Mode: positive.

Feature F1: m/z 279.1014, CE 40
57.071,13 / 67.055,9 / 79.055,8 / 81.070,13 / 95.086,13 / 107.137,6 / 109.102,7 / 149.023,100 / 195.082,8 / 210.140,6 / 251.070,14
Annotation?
Composition C18H15O3+; not identified further. (p = 0.98). tR 0.5 min.
Peak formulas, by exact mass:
67.055 C5H7+
79.055 C6H7+
81.070 C6H9+
149.023 C8H5O3+
251.070 C16H11O3+ (loss of C2H4)

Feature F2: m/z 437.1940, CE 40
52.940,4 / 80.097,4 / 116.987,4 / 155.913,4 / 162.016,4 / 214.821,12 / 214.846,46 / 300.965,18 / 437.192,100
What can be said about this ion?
No annotation. tR 1.0 min.

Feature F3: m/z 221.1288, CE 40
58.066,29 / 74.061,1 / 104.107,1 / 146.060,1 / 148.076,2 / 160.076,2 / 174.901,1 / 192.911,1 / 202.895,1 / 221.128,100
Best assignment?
Ion C12H17N2O2+, likely [M+H]+ of C12H16N2O2; structure open. (p = 0.80). tR 0.7 min.
Peak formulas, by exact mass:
58.066 C3H8N+
148.076 C9H10NO+ (loss of C3H7NO)
160.076 C10H10NO+ (loss of C2H7NO)
221.128 C12H17N2O2+ (precursor)
Chance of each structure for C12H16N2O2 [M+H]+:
O=c1cccc2n1CC1CC2CN(CO)C1 (46%)
C[N+]1([O-])CC2CC(C1)c1cccc(=O)n1C2 (3%)
other (51%)

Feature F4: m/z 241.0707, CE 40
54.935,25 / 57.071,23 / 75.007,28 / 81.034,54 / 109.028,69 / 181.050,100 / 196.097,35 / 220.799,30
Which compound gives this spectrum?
Composition C11H13O6+; not identified further. (p = 0.98). tR 0.5 min.
Peak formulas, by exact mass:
57.071 C4H9+
75.007 C2H3O3+
81.034 C5H5O+
109.028 C6H5O2+
181.050 C9H9O4+ (loss of C2H4O2)

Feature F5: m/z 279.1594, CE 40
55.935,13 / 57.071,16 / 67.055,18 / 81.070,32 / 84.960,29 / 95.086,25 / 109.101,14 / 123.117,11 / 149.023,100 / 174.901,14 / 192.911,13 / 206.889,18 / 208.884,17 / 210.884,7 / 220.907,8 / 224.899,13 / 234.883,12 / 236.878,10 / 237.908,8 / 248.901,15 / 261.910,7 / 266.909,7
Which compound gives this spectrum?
Composition C16H23O4+; not identified further. Likely class: Benzene and substituted derivatives. (p = 0.98). tR 0.8 min.
Peak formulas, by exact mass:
57.071 C4H9+
67.055 C5H7+
81.070 C6H9+
95.086 C7H11+
109.101 C8H13+
123.117 C9H15+
149.023 C8H5O3+
Chance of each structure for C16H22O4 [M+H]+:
Dibutyl phthalate, CCCCOC(=O)c1ccccc1C(=O)OCCCC (7%)
Diisobutyl phthalate, CC(C)COC(=O)c1ccccc1C(=O)OCC(C)C (5%)
Octyl hydrogen phthalate, CCCCCCCCOC(=O)c1ccccc1C(=O)O (4%)
other (84%)

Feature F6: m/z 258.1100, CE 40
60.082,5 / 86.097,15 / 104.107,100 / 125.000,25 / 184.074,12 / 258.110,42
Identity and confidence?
No confident match or formula. tR 1.3 min.

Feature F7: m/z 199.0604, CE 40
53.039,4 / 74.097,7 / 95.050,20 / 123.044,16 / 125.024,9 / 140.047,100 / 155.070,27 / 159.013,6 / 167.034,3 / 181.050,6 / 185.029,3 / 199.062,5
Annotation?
Putatively Syringic acid (C9H10O5, [M+H]+): COc1cc(C(=O)O)cc(OC)c1O. (Benzenoids > Benzene and substituted derivatives). tR 1.1 min.
Peak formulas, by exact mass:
53.039 C4H5+
95.050 C6H7O+
123.044 C7H7O2+ (loss of C2H4O3)
125.024 C6H5O3+ (loss of C3H6O2)
140.047 C7H8O3+•
155.070 C8H11O3+ (loss of CO2)
167.034 C8H7O4+ (loss of CH4O)
181.050 C9H9O4+ (loss of H2O)
199.062 C9H11O5+ (precursor)

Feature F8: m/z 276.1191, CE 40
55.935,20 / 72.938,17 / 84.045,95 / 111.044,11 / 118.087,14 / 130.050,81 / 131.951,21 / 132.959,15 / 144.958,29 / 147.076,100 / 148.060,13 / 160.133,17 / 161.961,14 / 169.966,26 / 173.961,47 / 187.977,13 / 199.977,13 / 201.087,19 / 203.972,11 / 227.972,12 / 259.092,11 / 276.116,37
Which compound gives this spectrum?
Composition C10H18N3O6+; not identified further. Likely class: Carboxylic acids and derivatives. (p = 0.99). tR 1.4 min.
Peak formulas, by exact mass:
84.045 C4H6NO+
111.044 C6H7O2+
118.087 C5H12NO2+
130.050 C5H8NO3+
147.076 C5H11N2O3+
148.060 C5H10NO4+
160.133 C8H18NO2+
201.087 C8H13N2O4+ (loss of C2H5NO2)
259.092 C10H15N2O6+ (loss of NH3)

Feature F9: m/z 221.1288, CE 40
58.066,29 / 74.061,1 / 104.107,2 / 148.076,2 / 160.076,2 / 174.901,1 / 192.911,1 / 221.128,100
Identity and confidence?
Ion C12H17N2O2+, likely [M+H]+ of C12H16N2O2; structure open. (p = 0.81). tR 0.9 min.
Peak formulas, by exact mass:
58.066 C3H8N+
74.061 C3H8NO+
148.076 C9H10NO+ (loss of C3H7NO)
160.076 C10H10NO+ (loss of C2H7NO)
221.128 C12H17N2O2+ (precursor)
Chance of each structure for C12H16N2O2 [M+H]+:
O=c1cccc2n1CC1CC2CN(CO)C1 (46%)
C[N+]1([O-])CC2CC(C1)c1cccc(=O)n1C2 (3%)
other (51%)

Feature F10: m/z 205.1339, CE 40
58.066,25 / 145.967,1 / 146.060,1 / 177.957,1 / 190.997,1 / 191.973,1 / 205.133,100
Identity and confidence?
Ion C12H17N2O+, likely [M+H]+ of C12H16N2O; structure open. (p = 0.93). tR 1.1 min.
Peak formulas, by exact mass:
58.066 C3H8N+
146.060 C9H8NO+ (loss of C3H9N)
205.133 C12H17N2O+ (precursor)
Chance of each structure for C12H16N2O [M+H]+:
N-Methylcytisine, CN1CC2CC(C1)c1cccc(=O)n1C2 (49%)
other (51%)

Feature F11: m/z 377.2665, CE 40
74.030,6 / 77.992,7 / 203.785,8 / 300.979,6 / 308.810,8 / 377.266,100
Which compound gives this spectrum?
Unknown. tR 0.8 min.

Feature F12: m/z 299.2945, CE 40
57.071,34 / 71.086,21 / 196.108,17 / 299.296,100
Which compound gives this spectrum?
Composition C19H39O2+; not identified further. (p = 1.00). tR 0.4 min.
Peak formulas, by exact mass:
57.071 C4H9+
71.086 C5H11+
299.296 C19H39O2+ (precursor)
Chance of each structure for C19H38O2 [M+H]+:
Isopropyl palmitate, CCCCCCCCCCCCCCCC(=O)OC(C)C (34%)
Methyl stearate, CCCCCCCCCCCCCCCCCC(=O)OC (17%)
pristanate, CC(C)CCCC(C)CCCC(C)CCCC(C)C(=O)O (10%)
butyl pentadecanoate, CCCCCCCCCCCCCCC(=O)OCCCC (4%)
other (35%)

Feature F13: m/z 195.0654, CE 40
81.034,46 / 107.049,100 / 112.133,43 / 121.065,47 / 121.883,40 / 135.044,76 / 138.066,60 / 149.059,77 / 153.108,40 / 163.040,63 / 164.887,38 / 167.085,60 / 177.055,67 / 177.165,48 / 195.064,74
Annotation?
Composition C10H11O4+; not identified further. (p = 0.97). tR 0.5 min.
Peak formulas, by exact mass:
81.034 C5H5O+
107.049 C7H7O+ (loss of C3H4O3)
121.065 C8H9O+ (loss of C2H2O3)
135.044 C8H7O2+ (loss of C2H4O2)
149.059 C9H9O2+ (loss of CH2O2)
163.040 C9H7O3+ (loss of CH4O)
177.055 C10H9O3+ (loss of H2O)
195.064 C10H11O4+ (precursor)
Chance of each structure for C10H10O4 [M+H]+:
9-methoxy-1-oxaspiro[4.5]deca-7,9-diene-2,6-dione, COC1=CC2(CCC(=O)O2)C(=O)C=C1 (13%)
6-methoxy-1-oxaspiro[4.5]deca-6,9-diene-2,8-dione, COC1=CC(=O)C=CC12CCC(=O)O2 (5%)
3,3a,5,6,7,8b-hexahydrofuro[3,2-b][1]benzofuran-2,8-dione, O=C1CC2OC3=C(C(=O)CCC3)C2O1 (5%)
3-(2,3-dihydroxy-5-methoxyphenyl)prop-2-enal, COc1cc(O)c(O)c(C=CC=O)c1 (4%)
other (73%)

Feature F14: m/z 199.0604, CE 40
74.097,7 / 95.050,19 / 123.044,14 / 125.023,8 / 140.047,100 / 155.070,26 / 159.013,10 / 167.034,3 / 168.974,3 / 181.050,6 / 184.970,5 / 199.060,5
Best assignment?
Syringic acid, C9H10O5, [M+H]+, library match (level 2). SMILES COc1cc(C(=O)O)cc(OC)c1O. (Benzenoids > Benzene and substituted derivatives). tR 0.9 min.
Peak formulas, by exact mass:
95.050 C6H7O+
123.044 C7H7O2+ (loss of C2H4O3)
125.023 C6H5O3+ (loss of C3H6O2)
140.047 C7H8O3+•
155.070 C8H11O3+ (loss of CO2)
167.034 C8H7O4+ (loss of CH4O)
181.050 C9H9O4+ (loss of H2O)
199.060 C9H11O5+ (precursor)

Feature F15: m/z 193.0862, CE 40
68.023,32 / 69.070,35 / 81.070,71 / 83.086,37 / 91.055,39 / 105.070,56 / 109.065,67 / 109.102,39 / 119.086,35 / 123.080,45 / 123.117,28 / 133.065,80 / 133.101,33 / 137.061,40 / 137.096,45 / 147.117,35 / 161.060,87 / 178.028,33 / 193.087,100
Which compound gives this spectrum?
Composition C11H13O3+; not identified further. (p = 1.00). tR 0.5 min.
Peak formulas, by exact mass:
69.070 C5H9+
81.070 C6H9+
91.055 C7H7+
105.070 C8H9+ (loss of C3H4O3)
109.065 C7H9O+ (loss of C4H4O2)
109.102 C8H13+ (loss of C3O3)
119.086 C9H11+ (loss of C2H2O3)
123.080 C8H11O+ (loss of C3H2O2)
133.065 C9H9O+ (loss of C2H4O2)
137.061 C8H9O2+ (loss of C3H4O)
137.096 C9H13O+ (loss of C2O2)
161.060 C10H9O2+ (loss of CH4O)
193.087 C11H13O3+ (precursor)

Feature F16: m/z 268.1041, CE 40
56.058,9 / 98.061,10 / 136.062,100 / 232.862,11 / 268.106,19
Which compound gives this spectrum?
Composition C10H14N5O4+; not identified further. (p = 0.90). tR 0.5 min.
Peak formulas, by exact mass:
136.062 C5H6N5+
268.106 C10H14N5O4+ (precursor)
Chance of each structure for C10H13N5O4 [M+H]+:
2-(6-aminopurin-9-yl)-5-methoxyoxolane-3,4-diol, COC1OC(n2cnc3c(N)ncnc32)C(O)C1O (14%)
2-(hydroxymethyl)-5-(2-imino-1H-purin-9-yl)oxolane-3,4-diol, N=c1nc2c(c[nH]1)ncn2C1OC(CO)C(O)C1O (9%)
Adenosine, Nc1ncnc2c1ncn2C1OC(CO)C(O)C1O (8%)
other (69%)

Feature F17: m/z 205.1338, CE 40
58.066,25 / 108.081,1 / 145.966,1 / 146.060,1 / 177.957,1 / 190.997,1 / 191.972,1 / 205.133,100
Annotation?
Ion C12H17N2O+, likely [M+H]+ of C12H16N2O; structure open. (p = 0.93). tR 0.9 min.
Peak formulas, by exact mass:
58.066 C3H8N+
146.060 C9H8NO+ (loss of C3H9N)
205.133 C12H17N2O+ (precursor)
Chance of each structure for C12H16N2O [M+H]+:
N-Methylcytisine, CN1CC2CC(C1)c1cccc(=O)n1C2 (49%)
other (51%)

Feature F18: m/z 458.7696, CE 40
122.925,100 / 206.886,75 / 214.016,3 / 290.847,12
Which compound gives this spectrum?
Not annotated. tR 1.2 min.

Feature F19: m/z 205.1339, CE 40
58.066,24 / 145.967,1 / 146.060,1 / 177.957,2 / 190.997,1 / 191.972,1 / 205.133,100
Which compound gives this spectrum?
Ion C12H17N2O+, likely [M+H]+ of C12H16N2O; structure open. (p = 0.93). tR 0.7 min.
Peak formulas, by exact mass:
58.066 C3H8N+
146.060 C9H8NO+ (loss of C3H9N)
205.133 C12H17N2O+ (precursor)
Chance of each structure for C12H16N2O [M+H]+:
N-Methylcytisine, CN1CC2CC(C1)c1cccc(=O)n1C2 (49%)
other (51%)

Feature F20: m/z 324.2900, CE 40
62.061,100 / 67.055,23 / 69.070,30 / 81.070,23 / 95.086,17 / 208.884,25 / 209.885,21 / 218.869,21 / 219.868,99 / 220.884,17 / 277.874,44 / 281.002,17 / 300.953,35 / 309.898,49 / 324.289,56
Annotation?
Lipid: NAE 18:2 (C20H37NO2, [M+H]+). tR 1.0 min.
Peak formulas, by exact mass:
62.061 C2H8NO+
67.055 C5H7+
69.070 C5H9+
81.070 C6H9+
95.086 C7H11+
324.289 C20H38NO2+ (precursor)

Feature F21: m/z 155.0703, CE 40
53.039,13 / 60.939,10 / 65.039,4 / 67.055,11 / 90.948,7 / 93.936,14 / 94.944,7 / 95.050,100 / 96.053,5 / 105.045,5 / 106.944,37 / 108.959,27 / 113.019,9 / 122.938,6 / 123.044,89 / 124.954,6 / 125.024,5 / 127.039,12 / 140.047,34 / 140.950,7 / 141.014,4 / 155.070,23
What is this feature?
Composition C8H11O3+; not identified further. Possibly formed in the source. (p = 1.00). tR 1.0 min.
Peak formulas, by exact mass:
53.039 C4H5+
65.039 C5H5+ (loss of C3H6O3)
67.055 C5H7+ (loss of C3H4O3)
95.050 C6H7O+ (loss of C2H4O2)
123.044 C7H7O2+ (loss of CH4O)
125.024 C6H5O3+ (loss of C2H6)
127.039 C6H7O3+ (loss of C2H4)
140.047 C7H8O3+•
155.070 C8H11O3+ (precursor)

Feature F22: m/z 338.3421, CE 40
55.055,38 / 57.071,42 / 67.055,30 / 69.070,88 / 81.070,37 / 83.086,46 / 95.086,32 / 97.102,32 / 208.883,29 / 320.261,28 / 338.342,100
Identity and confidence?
Composition C22H44NO+; not identified further. (p = 1.00). tR 0.8 min.
Peak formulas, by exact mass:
55.055 C4H7+
57.071 C4H9+
67.055 C5H7+
69.070 C5H9+
81.070 C6H9+
83.086 C6H11+
95.086 C7H11+
97.102 C7H13+
338.342 C22H44NO+ (precursor)

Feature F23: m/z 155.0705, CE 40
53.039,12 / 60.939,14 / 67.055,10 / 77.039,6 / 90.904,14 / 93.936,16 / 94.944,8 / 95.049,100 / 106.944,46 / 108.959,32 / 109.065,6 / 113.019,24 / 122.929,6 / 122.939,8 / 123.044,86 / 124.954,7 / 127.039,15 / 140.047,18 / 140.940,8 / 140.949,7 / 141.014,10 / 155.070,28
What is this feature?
Composition C8H11O3+; not identified further. Possibly formed in the source. (p = 1.00). tR 0.6 min.
Peak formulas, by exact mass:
53.039 C4H5+
67.055 C5H7+ (loss of C3H4O3)
77.039 C6H5+ (loss of C2H6O3)
95.049 C6H7O+ (loss of C2H4O2)
109.065 C7H9O+ (loss of CH2O2)
123.044 C7H7O2+ (loss of CH4O)
127.039 C6H7O3+ (loss of C2H4)
140.047 C7H8O3+•
155.070 C8H11O3+ (precursor)

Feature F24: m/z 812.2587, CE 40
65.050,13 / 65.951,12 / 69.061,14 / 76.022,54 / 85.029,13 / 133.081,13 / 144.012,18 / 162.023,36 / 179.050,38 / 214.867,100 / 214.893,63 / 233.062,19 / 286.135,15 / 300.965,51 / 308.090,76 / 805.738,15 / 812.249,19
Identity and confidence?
No confident match or formula. tR 1.4 min.

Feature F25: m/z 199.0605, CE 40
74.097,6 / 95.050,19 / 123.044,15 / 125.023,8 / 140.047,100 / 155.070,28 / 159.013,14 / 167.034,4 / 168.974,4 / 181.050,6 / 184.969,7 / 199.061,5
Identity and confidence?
Neutral formula C9H10O5 ([M+H]+); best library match Syringic acid, SMILES COc1cc(C(=O)O)cc(OC)c1O. Compound class: Benzene and substituted derivatives. tR 0.6 min.
Peak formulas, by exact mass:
95.050 C6H7O+
123.044 C7H7O2+ (loss of C2H4O3)
125.023 C6H5O3+ (loss of C3H6O2)
140.047 C7H8O3+•
155.070 C8H11O3+ (loss of CO2)
167.034 C8H7O4+ (loss of CH4O)
181.050 C9H9O4+ (loss of H2O)
199.061 C9H11O5+ (precursor)

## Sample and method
Sample origin: Triticum aestivum
Acquired on: Thermo Q Exactive HF-X Orbitrap
Method: positive polarity, C18
Extract: 80% methanol
Material: grain
Strain: Zhoumai 22
Sample: sample source: wheat grains; chromatography: Reversed phase; Thermo Hypersil GOLD C18 (100 x 2.1mm, 1.9um)
Project: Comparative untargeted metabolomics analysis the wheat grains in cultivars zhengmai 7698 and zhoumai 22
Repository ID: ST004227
